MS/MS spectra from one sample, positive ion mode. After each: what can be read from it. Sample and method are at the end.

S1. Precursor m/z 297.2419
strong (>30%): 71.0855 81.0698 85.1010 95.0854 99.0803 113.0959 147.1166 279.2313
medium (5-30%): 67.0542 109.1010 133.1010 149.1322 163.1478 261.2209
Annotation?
The ion is C18H33O3+. Estimated probability 1.00. Retention 344 s.
Annotated peaks: 67.0542: C5H7+ | 71.0855: C5H11+ | 81.0698: C6H9+ | 85.1010: C6H13+ | 95.0854: C7H11+ | 99.0803: C6H11O+ | 109.1010: C8H13+ | 113.0959: C7H13O+ | 133.1010: C10H13+ | 147.1166: C11H15+ | 149.1322: C11H17+ | 163.1478: C12H19+ | 261.2209: C18H29O+ (2 H2O lost) | 279.2313: C18H31O2+ (H2O lost)

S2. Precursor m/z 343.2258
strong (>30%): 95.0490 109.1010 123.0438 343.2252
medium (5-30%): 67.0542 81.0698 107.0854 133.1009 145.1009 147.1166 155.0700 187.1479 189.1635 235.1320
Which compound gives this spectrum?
The ion is C22H31O3+. Likely class: Prenol lipids. Estimated probability 1.00. Retention 334 s.
Annotated peaks: 67.0542: C5H7+ | 81.0698: C6H9+ | 95.0490: C6H7O+ | 107.0854: C8H11+ | 109.1010: C8H13+ | 123.0438: C7H7O2+ | 133.1009: C10H13+ | 145.1009: C11H13+ | 147.1166: C11H15+ | 155.0700: C8H11O3+ | 187.1479: C14H19+ | 189.1635: C14H21+ | 235.1320: C14H19O3+ | 343.2252: C22H31O3+ precursor

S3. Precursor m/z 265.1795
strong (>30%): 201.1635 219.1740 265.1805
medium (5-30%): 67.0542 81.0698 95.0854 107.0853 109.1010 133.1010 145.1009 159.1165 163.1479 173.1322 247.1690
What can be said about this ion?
Ion C16H25O3+, likely [M+H]+ of C16H24O3; structure open. Estimated probability 0.76. Retention 330 s.
Annotated peaks: 67.0542: C5H7+ | 81.0698: C6H9+ | 95.0854: C7H11+ | 107.0853: C8H11+ | 109.1010: C8H13+ | 133.1010: C10H13+ | 145.1009: C11H13+ | 159.1165: C12H15+ | 163.1479: C12H19+ | 173.1322: C13H17+ (C3H8O3 lost) | 201.1635: C15H21+ (CH2O2 + H2O lost) | 219.1740: C15H23O+ (CH2O2 lost) | 247.1690: C16H23O2+ (H2O lost) | 265.1805: C16H25O3+ precursor

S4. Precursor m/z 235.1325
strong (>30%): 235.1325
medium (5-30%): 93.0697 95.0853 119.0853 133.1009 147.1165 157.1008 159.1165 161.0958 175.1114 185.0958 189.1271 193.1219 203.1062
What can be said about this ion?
The ion is C14H19O3+. Likely class: Pyrans. Estimated probability 1.00. Retention 346 s.
Annotated peaks: 93.0697: C7H9+ | 95.0853: C7H11+ | 119.0853: C9H11+ | 133.1009: C10H13+ | 147.1165: C11H15+ (C3H4O3 lost) | 157.1008: C12H13+ (C2H6O3 lost) | 159.1165: C12H15+ (C2H4O3 lost) | 161.0958: C11H13O+ (C3H6O2 lost) | 175.1114: C12H15O+ (C2H4O2 lost) | 185.0958: C13H13O+ (CH6O2 lost) | 189.1271: C13H17O+ (CH2O2 lost) | 193.1219: C12H17O2+ (C2H2O lost) | 203.1062: C13H15O2+ (CH4O lost) | 235.1325: C14H19O3+ precursor

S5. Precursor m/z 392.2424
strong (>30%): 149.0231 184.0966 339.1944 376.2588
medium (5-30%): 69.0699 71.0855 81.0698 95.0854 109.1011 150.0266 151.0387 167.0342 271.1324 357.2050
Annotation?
The ion is C22H34NO5+. Estimated probability 0.99. Retention 335 s.
Annotated peaks: 69.0699: C5H9+ | 71.0855: C5H11+ | 81.0698: C6H9+ | 95.0854: C7H11+ | 109.1011: C8H13+ | 149.0231: C8H5O3+ | 151.0387: C8H7O3+ | 167.0342: C8H7O4+ | 184.0966: C9H14NO3+ | 339.1944: C22H27O3+ (2 H2O + NH3 lost) | 357.2050: C22H29O4+ (H2O + NH3 lost)

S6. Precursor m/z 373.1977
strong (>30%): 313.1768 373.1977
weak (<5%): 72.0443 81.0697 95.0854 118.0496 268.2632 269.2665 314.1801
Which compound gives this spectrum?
Ion C20H30NaO5+, likely [M+Na]+ of C20H30O5; structure open. Estimated probability 0.97. Retention 345 s.
Annotated peaks: 81.0697: C6H9+ | 313.1768: C18H26NaO3+ (C2H4O2 lost) | 373.1977: C20H30NaO5+ precursor
Possible structures for C20H30O5 [M+Na]+ (probability): CCC=CCC1C(=O)C=CC1(CCCCCCCC(=O)O)OC(C)=O 0.08 | CCC=CCC1=C(CCCCC(CCC(=O)O)OC(C)=O)CCC1=O 0.05 | other 0.87

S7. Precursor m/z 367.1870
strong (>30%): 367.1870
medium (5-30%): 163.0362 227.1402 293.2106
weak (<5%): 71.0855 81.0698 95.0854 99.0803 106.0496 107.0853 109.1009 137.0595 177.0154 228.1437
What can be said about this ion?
Ion C21H28NaO4+, likely [M+Na]+ of C21H28O4; structure open. Estimated probability 0.94. Retention 340 s.
Annotated peaks: 71.0855: C5H11+ | 81.0698: C6H9+ | 95.0854: C7H11+ | 99.0803: C6H11O+ | 107.0853: C8H11+ | 109.1009: C8H13+ | 137.0595: C8H9O2+ | 163.0362: C7H8NaO3+ | 177.0154: C7H6NaO4+ | 227.1402: C14H20NaO+ | 367.1870: C21H28NaO4+ precursor

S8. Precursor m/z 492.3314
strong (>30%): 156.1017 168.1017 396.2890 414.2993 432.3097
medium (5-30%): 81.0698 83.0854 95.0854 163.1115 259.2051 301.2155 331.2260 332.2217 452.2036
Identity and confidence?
The ion is C28H46NO6+. Estimated probability 0.99. Retention 335 s.
Annotated peaks: 81.0698: C6H9+ | 83.0854: C6H11+ | 95.0854: C7H11+ | 156.1017: C8H14NO2+ | 163.1115: C11H15O+ | 168.1017: C9H14NO2+ | 259.2051: C18H27O+ | 301.2155: C20H29O2+ | 331.2260: C21H31O3+ | 332.2217: C20H30NO3+ | 396.2890: C26H38NO2+ (C2H8O4 lost) | 414.2993: C26H40NO3+ (C2H6O3 lost) | 432.3097: C26H42NO4+ (C2H4O2 lost)

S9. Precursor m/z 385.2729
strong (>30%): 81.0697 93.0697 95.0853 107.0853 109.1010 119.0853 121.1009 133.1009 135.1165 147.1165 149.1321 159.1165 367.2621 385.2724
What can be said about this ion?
The ion is C25H37O3+. Estimated probability 1.00. Retention 331 s.
Annotated peaks: 81.0697: C6H9+ | 93.0697: C7H9+ | 95.0853: C7H11+ | 107.0853: C8H11+ | 109.1010: C8H13+ | 119.0853: C9H11+ | 133.1009: C10H13+ | 135.1165: C10H15+ | 147.1165: C11H15+ | 149.1321: C11H17+ | 159.1165: C12H15+ | 367.2621: C25H35O2+ (H2O lost) | 385.2724: C25H37O3+ precursor

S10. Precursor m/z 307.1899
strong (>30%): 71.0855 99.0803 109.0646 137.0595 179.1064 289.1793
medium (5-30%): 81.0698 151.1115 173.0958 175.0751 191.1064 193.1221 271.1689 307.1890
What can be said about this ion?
The ion is C18H27O4+. Estimated probability 1.00. Retention 334 s.
Annotated peaks: 71.0855: C5H11+ | 81.0698: C6H9+ | 99.0803: C6H11O+ | 109.0646: C7H9O+ | 137.0595: C8H9O2+ | 151.1115: C10H15O+ | 173.0958: C12H13O+ | 175.0751: C11H11O2+ | 179.1064: C11H15O2+ | 191.1064: C12H15O2+ | 193.1221: C12H17O2+ | 271.1689: C18H23O2+ (2 H2O lost) | 289.1793: C18H25O3+ (H2O lost) | 307.1890: C18H27O4+ precursor

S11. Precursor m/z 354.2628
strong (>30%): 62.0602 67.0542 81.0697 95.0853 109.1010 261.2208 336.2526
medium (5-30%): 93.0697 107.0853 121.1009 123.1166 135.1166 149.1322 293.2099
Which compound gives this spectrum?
Ion C20H36NO4+, likely [M+H]+ of C20H35NO4; structure open. Estimated probability 0.92. Retention 330 s.
Annotated peaks: 62.0602: C2H8NO+ | 67.0542: C5H7+ | 81.0697: C6H9+ | 93.0697: C7H9+ | 95.0853: C7H11+ | 107.0853: C8H11+ | 109.1010: C8H13+ | 123.1166: C9H15+ | 135.1166: C10H15+ | 149.1322: C11H17+ | 261.2208: C18H29O+ (C2H7NO3 lost) | 293.2099: C18H29O3+ (C2H7NO lost) | 336.2526: C20H34NO3+ (H2O lost)

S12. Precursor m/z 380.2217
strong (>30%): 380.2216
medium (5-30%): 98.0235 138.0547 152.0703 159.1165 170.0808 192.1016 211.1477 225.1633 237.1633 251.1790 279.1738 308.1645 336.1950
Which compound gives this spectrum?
The ion is C24H30NO3+. Estimated probability 0.97. Retention 334 s.
Annotated peaks: 98.0235: C4H4NO2+ | 138.0547: C7H8NO2+ | 152.0703: C8H10NO2+ | 159.1165: C12H15+ | 170.0808: C8H12NO3+ | 192.1016: C11H14NO2+ | 211.1477: C16H19+ | 225.1633: C17H21+ | 237.1633: C18H21+ | 251.1790: C19H23+ | 279.1738: C20H23O+ | 308.1645: C20H22NO2+ (C4H8O lost) | 336.1950: C22H26NO2+ (C2H4O lost) | 380.2216: C24H30NO3+ precursor

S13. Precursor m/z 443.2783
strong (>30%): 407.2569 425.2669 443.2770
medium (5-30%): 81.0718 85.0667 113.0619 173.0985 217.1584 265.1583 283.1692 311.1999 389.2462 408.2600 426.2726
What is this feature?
The ion is C27H39O5+. Estimated probability 1.00. Retention 333 s.
Annotated peaks: 217.1584: C15H21O+ | 265.1583: C19H21O+ | 283.1692: C19H23O2+ | 311.1999: C21H27O2+ | 389.2462: C27H33O2+ (3 H2O lost) | 407.2569: C27H35O3+ (2 H2O lost) | 425.2669: C27H37O4+ (H2O lost) | 443.2770: C27H39O5+ precursor

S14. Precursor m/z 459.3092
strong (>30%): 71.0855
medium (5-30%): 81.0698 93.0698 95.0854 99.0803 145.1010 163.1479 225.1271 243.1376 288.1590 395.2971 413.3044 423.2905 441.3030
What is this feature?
The ion is C28H43O5+. Estimated probability 0.99. Retention 332 s.
Annotated peaks: 71.0855: C5H11+ | 81.0698: C6H9+ | 93.0698: C7H9+ | 95.0854: C7H11+ | 99.0803: C6H11O+ | 145.1010: C11H13+ | 163.1479: C12H19+ | 225.1271: C16H17O+ | 243.1376: C16H19O2+ | 413.3044: C27H41O3+ (CH2O2 lost)

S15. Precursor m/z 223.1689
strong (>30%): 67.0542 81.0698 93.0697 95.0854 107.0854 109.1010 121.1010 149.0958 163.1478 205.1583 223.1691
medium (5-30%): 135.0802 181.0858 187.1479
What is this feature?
The ion is C14H23O2+. Estimated probability 1.00. Retention 329 s.
Annotated peaks: 67.0542: C5H7+ | 81.0698: C6H9+ | 93.0697: C7H9+ | 95.0854: C7H11+ | 107.0854: C8H11+ | 109.1010: C8H13+ | 135.0802: C9H11O+ (C5H12O lost) | 149.0958: C10H13O+ (C4H10O lost) | 163.1478: C12H19+ (C2H4O2 lost) | 187.1479: C14H19+ (2 H2O lost) | 205.1583: C14H21O+ (H2O lost) | 223.1691: C14H23O2+ precursor

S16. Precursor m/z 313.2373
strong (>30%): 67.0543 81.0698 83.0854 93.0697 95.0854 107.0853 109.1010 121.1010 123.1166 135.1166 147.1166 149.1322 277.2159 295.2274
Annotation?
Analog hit: FA 18:2;O3 | [M+H-H2O]+ | delta +2.0157 | +H2. Ion formula C18H33O4+. The formula is firmer than the structure. Retention 330 s.
Annotated peaks: 67.0543: C5H7+ | 81.0698: C6H9+ | 83.0854: C6H11+ | 93.0697: C7H9+ | 95.0854: C7H11+ | 107.0853: C8H11+ | 109.1010: C8H13+ | 123.1166: C9H15+ | 135.1166: C10H15+ | 147.1166: C11H15+ | 149.1322: C11H17+ | 277.2159: C18H29O2+ (2 H2O lost)

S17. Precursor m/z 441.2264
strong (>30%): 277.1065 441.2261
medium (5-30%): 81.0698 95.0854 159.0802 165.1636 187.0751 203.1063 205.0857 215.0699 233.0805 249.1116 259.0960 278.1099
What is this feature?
The ion is C26H33O6+. Estimated probability 0.97. Retention 337 s.
Annotated peaks: 81.0698: C6H9+ | 95.0854: C7H11+ | 159.0802: C11H11O+ | 165.1636: C12H21+ | 187.0751: C12H11O2+ | 203.1063: C13H15O2+ | 205.0857: C12H13O3+ | 215.0699: C13H11O3+ | 233.0805: C13H13O4+ | 249.1116: C14H17O4+ | 259.0960: C15H15O4+ | 277.1065: C15H17O5+ | 441.2261: C26H33O6+ precursor

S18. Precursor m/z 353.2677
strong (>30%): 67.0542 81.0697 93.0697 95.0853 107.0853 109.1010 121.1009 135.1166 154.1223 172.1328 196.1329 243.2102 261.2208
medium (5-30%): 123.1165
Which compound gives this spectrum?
The ion is C21H37O4+. Estimated probability 1.00. Retention 346 s.
Annotated peaks: 67.0542: C5H7+ | 81.0697: C6H9+ | 93.0697: C7H9+ | 95.0853: C7H11+ | 107.0853: C8H11+ | 109.1010: C8H13+ | 123.1165: C9H15+ | 135.1166: C10H15+ | 243.2102: C18H27+ | 261.2208: C18H29O+ (C3H8O3 lost)

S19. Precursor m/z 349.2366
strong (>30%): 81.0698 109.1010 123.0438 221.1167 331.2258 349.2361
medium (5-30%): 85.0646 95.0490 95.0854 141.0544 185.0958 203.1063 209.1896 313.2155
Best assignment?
Ion C21H33O4+, likely [M+H]+ of C21H32O4; structure open. Estimated probability 0.81. Retention 332 s.
Annotated peaks: 81.0698: C6H9+ | 85.0646: C5H9O+ | 95.0490: C6H7O+ | 95.0854: C7H11+ | 109.1010: C8H13+ | 123.0438: C7H7O2+ | 141.0544: C7H9O3+ | 185.0958: C13H13O+ | 203.1063: C13H15O2+ | 209.1896: C14H25O+ | 221.1167: C13H17O3+ | 313.2155: C21H29O2+ (2 H2O lost) | 331.2258: C21H31O3+ (H2O lost) | 349.2361: C21H33O4+ precursor

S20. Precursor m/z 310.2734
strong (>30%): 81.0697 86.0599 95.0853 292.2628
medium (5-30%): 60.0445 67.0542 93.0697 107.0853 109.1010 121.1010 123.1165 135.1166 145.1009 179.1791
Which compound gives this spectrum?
The ion is C19H36NO2+. Estimated probability 1.00. Retention 346 s.
Annotated peaks: 60.0445: C2H6NO+ | 67.0542: C5H7+ | 81.0697: C6H9+ | 86.0599: C4H8NO+ | 93.0697: C7H9+ | 95.0853: C7H11+ | 107.0853: C8H11+ | 109.1010: C8H13+ | 123.1165: C9H15+ | 135.1166: C10H15+ | 145.1009: C11H13+ | 179.1791: C13H23+ | 292.2628: C19H34NO+ (H2O lost)

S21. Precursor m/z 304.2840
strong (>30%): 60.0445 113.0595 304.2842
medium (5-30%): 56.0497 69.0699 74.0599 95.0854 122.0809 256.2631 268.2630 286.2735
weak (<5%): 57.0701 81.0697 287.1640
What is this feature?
The ion is C17H38NO3+. Likely class: Organonitrogen compounds. Estimated probability 0.99. Retention 335 s.
Annotated peaks: 56.0497: C3H6N+ | 57.0701: C4H9+ | 60.0445: C2H6NO+ | 69.0699: C5H9+ | 74.0599: C3H8NO+ | 81.0697: C6H9+ | 95.0854: C7H11+ | 113.0595: C6H9O2+ | 122.0809: C4H12NO3+ | 256.2631: C16H34NO+ (CH4O2 lost) | 268.2630: C17H34NO+ (2 H2O lost) | 286.2735: C17H36NO2+ (H2O lost) | 304.2842: C17H38NO3+ precursor

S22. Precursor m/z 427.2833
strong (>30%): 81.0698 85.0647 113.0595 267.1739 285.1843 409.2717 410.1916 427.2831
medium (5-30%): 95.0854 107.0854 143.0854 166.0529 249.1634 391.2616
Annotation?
The ion is C27H39O4+. Estimated probability 1.00. Retention 332 s.
Annotated peaks: 81.0698: C6H9+ | 85.0647: C5H9O+ | 95.0854: C7H11+ | 107.0854: C8H11+ | 113.0595: C6H9O2+ | 143.0854: C11H11+ | 249.1634: C19H21+ | 267.1739: C19H23O+ | 285.1843: C19H25O2+ | 391.2616: C27H35O2+ (2 H2O lost) | 409.2717: C27H37O3+ (H2O lost) | 427.2831: C27H39O4+ precursor

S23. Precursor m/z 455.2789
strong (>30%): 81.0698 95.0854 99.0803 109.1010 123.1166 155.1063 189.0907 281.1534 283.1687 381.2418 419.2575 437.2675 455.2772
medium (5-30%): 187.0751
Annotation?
The ion is C28H39O5+. Estimated probability 0.96. Retention 342 s.
Annotated peaks: 81.0698: C6H9+ | 95.0854: C7H11+ | 99.0803: C6H11O+ | 109.1010: C8H13+ | 123.1166: C9H15+ | 155.1063: C9H15O2+ | 187.0751: C12H11O2+ | 189.0907: C12H13O2+ | 281.1534: C19H21O2+ | 283.1687: C19H23O2+ | 381.2418: C25H33O3+ (C3H6O2 lost) | 419.2575: C28H35O3+ (2 H2O lost) | 437.2675: C28H37O4+ (H2O lost) | 455.2772: C28H39O5+ precursor

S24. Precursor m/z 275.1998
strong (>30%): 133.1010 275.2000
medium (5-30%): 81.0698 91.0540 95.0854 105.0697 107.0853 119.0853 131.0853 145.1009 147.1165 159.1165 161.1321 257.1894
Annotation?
The ion is C18H27O2+. Likely class: Fatty Acyls. Estimated probability 1.00. Retention 339 s.
Annotated peaks: 81.0698: C6H9+ | 91.0540: C7H7+ | 95.0854: C7H11+ | 105.0697: C8H9+ | 107.0853: C8H11+ | 119.0853: C9H11+ | 131.0853: C10H11+ | 133.1010: C10H13+ | 145.1009: C11H13+ | 147.1165: C11H15+ | 159.1165: C12H15+ | 161.1321: C12H17+ | 257.1894: C18H25O+ (H2O lost) | 275.2000: C18H27O2+ precursor

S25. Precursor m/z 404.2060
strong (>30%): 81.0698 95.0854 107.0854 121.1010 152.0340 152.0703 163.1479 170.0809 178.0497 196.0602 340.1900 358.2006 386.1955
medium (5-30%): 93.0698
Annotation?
Ion C22H30NO6+, likely [M+H]+ of C22H29NO6; structure open. Estimated probability 0.98. Retention 335 s.
Annotated peaks: 81.0698: C6H9+ | 93.0698: C7H9+ | 95.0854: C7H11+ | 107.0854: C8H11+ | 152.0340: C7H6NO3+ | 152.0703: C8H10NO2+ | 163.1479: C12H19+ | 170.0809: C8H12NO3+ | 178.0497: C9H8NO3+ | 196.0602: C9H10NO4+ | 340.1900: C21H26NO3+ (CH2O2 + H2O lost) | 358.2006: C21H28NO4+ (CH2O2 lost) | 386.1955: C22H28NO5+ (H2O lost)

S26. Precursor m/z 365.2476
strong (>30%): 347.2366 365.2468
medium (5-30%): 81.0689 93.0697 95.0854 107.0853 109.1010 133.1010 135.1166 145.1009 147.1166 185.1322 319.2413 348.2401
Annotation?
Ion formula probably C25H33O2+. Estimated probability 0.56. Retention 336 s.
Annotated peaks: 81.0689: C6H9+ | 93.0697: C7H9+ | 95.0854: C7H11+ | 107.0853: C8H11+ | 109.1010: C8H13+ | 133.1010: C10H13+ | 135.1166: C10H15+ | 145.1009: C11H13+ | 147.1166: C11H15+ | 185.1322: C14H17+ | 319.2413: C24H31+ (CH2O2 lost) | 347.2366: C25H31O+ (H2O lost) | 365.2468: C25H33O2+ precursor

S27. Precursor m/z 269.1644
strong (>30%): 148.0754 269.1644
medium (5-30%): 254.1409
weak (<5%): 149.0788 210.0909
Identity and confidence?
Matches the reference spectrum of Michler`s ketone. Formula C17H20N2O, ion [M+H]+, structure CN(C)c1ccc(C(=O)c2ccc(N(C)C)cc2)cc1. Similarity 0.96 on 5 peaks. Retention 344 s.
Annotated peaks: 148.0754: C9H10NO+ (piece *C(=O)c1ccc(N(C)C)cc1) | 210.0909: C14H12NO+ (C3H9N lost) | 254.1409: C16H18N2O+• | 269.1644: C17H21N2O+ precursor

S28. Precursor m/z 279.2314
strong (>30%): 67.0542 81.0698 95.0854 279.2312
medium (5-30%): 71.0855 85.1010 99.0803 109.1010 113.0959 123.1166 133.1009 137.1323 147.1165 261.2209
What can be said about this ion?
The ion is C18H31O2+. Estimated probability 1.00. Retention 344 s.
Annotated peaks: 67.0542: C5H7+ | 71.0855: C5H11+ | 81.0698: C6H9+ | 85.1010: C6H13+ | 95.0854: C7H11+ | 99.0803: C6H11O+ | 109.1010: C8H13+ | 113.0959: C7H13O+ | 123.1166: C9H15+ | 133.1009: C10H13+ | 137.1323: C10H17+ | 147.1165: C11H15+ | 261.2209: C18H29O+ (H2O lost) | 279.2312: C18H31O2+ precursor

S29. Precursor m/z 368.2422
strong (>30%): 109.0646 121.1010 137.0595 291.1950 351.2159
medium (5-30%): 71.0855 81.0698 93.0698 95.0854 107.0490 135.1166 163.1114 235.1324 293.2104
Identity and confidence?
The ion is C20H34NO5+. Estimated probability 0.99. Retention 345 s.
Annotated peaks: 71.0855: C5H11+ | 81.0698: C6H9+ | 93.0698: C7H9+ | 95.0854: C7H11+ | 107.0490: C7H7O+ | 109.0646: C7H9O+ | 135.1166: C10H15+ | 137.0595: C8H9O2+ | 163.1114: C11H15O+ | 235.1324: C14H19O3+ | 291.1950: C18H27O3+ (C2H7NO2 lost) | 293.2104: C18H29O3+ (C2H5NO2 lost) | 351.2159: C20H31O5+ (NH3 lost)

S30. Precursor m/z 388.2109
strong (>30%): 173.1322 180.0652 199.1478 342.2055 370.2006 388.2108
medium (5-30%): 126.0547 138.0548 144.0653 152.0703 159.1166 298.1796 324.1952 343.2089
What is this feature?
The ion is C22H30NO5+. Estimated probability 1.00. Retention 340 s.
Annotated peaks: 126.0547: C6H8NO2+ | 138.0548: C7H8NO2+ | 144.0653: C6H10NO3+ | 152.0703: C8H10NO2+ | 159.1166: C12H15+ | 173.1322: C13H17+ | 180.0652: C9H10NO3+ | 199.1478: C15H19+ | 298.1796: C19H24NO2+ (C3H6O3 lost) | 324.1952: C21H26NO2+ (CH2O2 + H2O lost) | 342.2055: C21H28NO3+ (CH2O2 lost) | 370.2006: C22H28NO4+ (H2O lost) | 388.2108: C22H30NO5+ precursor

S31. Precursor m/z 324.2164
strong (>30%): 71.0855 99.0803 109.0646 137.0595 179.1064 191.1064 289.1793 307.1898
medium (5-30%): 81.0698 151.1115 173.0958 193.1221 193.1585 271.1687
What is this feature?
Ion C18H30NO4+, likely [M+NH4]+ of C18H26O4; structure open. Estimated probability 0.86. Retention 334 s.
Annotated peaks: 71.0855: C5H11+ | 81.0698: C6H9+ | 99.0803: C6H11O+ | 109.0646: C7H9O+ | 137.0595: C8H9O2+ | 151.1115: C10H15O+ | 173.0958: C12H13O+ | 179.1064: C11H15O2+ | 191.1064: C12H15O2+ | 193.1221: C12H17O2+ | 193.1585: C13H21O+ | 271.1687: C18H23O2+ (2 H2O + NH3 lost) | 289.1793: C18H25O3+ (H2O + NH3 lost) | 307.1898: C18H27O4+ (NH3 lost)

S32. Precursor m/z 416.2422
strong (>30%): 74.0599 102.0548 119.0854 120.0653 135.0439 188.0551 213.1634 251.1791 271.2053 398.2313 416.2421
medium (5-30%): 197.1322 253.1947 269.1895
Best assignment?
The ion is C24H34NO5+. Estimated probability 0.99. Retention 333 s.
Annotated peaks: 74.0599: C3H8NO+ | 102.0548: C4H8NO2+ | 119.0854: C9H11+ | 120.0653: C4H10NO3+ | 135.0439: C8H7O2+ | 188.0551: C7H10NO5+ | 197.1322: C15H17+ | 213.1634: C16H21+ | 251.1791: C19H23+ | 253.1947: C19H25+ | 269.1895: C19H25O+ | 271.2053: C19H27O+ | 398.2313: C24H32NO4+ (H2O lost) | 416.2421: C24H34NO5+ precursor

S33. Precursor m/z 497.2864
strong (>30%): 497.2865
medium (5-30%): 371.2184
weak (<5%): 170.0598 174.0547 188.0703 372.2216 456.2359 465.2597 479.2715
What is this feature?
Ion C28H42NaO6+, likely [M+Na]+ of C28H42O6; structure open. Estimated probability 0.95. Retention 334 s.
Annotated peaks: 371.2184: C21H32NaO4+ | 465.2597: C27H38NaO5+ (CH4O lost) | 497.2865: C28H42NaO6+ precursor

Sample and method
Organism: Alternaria
Mass spectrometer: Q Exactive
Preparation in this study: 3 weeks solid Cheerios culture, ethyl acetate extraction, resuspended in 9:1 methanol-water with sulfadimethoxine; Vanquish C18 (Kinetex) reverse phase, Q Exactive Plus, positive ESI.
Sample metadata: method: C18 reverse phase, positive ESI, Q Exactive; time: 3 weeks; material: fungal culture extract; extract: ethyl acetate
Study: Chemical and Genetic Fungal Diversity
MassIVE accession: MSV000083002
